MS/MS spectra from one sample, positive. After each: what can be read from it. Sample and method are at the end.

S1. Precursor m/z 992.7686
# MAJOR
647.502 [C43H67O4+] / 95.086 [C7H11+] / 91.054 [C7H7+] / 93.070 [C7H9+] / 131.085 [C10H11+] / 119.085 [C9H11+] / 105.070 [C8H9+] / 133.101 [C10H13+] / 117.070 [C9H9+] / 121.101 [C9H13+] / 107.085 [C8H11+] / 109.101 [C8H13+] / 145.101 [C11H13+] / 159.117 [C12H15+] / 161.132 [C12H17+] / 129.070 [C10H9+]
# MINOR
147.117 [C11H15+] / 157.101 [C12H13+]
ID: [M+NH4]+ of TG 62:14, C65H98O6 (rule-based lipid annotation). Elutes at 67.6 min.

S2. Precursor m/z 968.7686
# MAJOR
623.539 [C42H71O3+] / 647.532 / 951.763 [C63H101NO5+•]
# MINOR
337.234 / 671.525 [C42H71O6+] / 625.524 / 649.481 [C42H65O5+] / 621.622 / 933.824 / 648.142 / 311.207 / 269.175 / 293.175 / 697.641 / 624.399 / 645.583 / 952.649
ID: The ion is C63H102NO6+. Confidence 0.90. Elutes at 67.9 min.

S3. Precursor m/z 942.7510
# MAJOR
91.054 [C7H7+] / 95.086 [C7H11+] / 93.070 [C7H9+] / 119.085 [C9H11+] / 131.085 [C10H11+] / 105.070 [C8H9+] / 133.101 [C10H13+] / 121.101 [C9H13+] / 107.086 [C8H11+] / 109.101 [C8H13+] / 117.070 [C9H9+] / 145.101 [C11H13+] / 147.117 [C11H15+] / 135.117 [C10H15+] / 159.116 [C12H15+]
# MINOR
161.132 [C12H17+] / 123.117 [C9H15+] / 337.273 [C21H37O3+]
ID: Likely formula C61H96O6 ([M+NH4]+, ion C61H100NO6+). Likely class: Glycerolipids. Confidence 0.97. Elutes at 67.5 min.

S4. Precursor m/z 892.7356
# MAJOR
573.487 [C37H65O4+] / 95.086 [C7H11+] / 121.101 [C9H13+] / 184.073 / 571.471 [C37H63O4+] / 337.273 [C21H37O3+] / 93.070 [C7H9+] / 135.117 [C10H15+] / 109.101 [C8H13+] / 119.085 [C9H11+] / 91.054 [C7H7+] / 131.085 [C10H11+] / 311.258 [C19H35O3+] / 107.086 [C8H11+] / 133.101 [C10H13+] / 123.117 [C9H15+] / 105.070 [C8H9+] / 201.163 [C15H21+]
ID: Lipid: TG 54:8 (C57H94O6, [M+NH4]+). Elutes at 67.6 min.

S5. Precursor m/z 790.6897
# MAJOR
184.073 / 493.424 [C31H57O4+] / 491.409 [C31H55O4+] / 601.518 [C39H69O4+ loss of C10H23NO2] / 519.440 [C33H59O4+]
# MINOR
95.086 [C7H11+] / 573.487 [C37H65O4+] / 109.101 [C8H13+] / 121.101 [C9H13+] / 263.237 [C18H31O+] / 547.471 [C35H63O4+] / 135.117 [C10H15+] / 545.455 [C35H61O4+] / 123.117 [C9H15+] / 155.143 [C10H19O+] / 265.252 [C18H33O+] / 185.077 / 137.132 [C10H17+]
ID: Level 3: TG 46:3 | C49H88O6 | [M+NH4]+. Elutes at 67.2 min.

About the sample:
Species: Mus musculus
MS platform: LTQ Orbitrap Velos Pro
Time: 7 days
Material: lung
Method: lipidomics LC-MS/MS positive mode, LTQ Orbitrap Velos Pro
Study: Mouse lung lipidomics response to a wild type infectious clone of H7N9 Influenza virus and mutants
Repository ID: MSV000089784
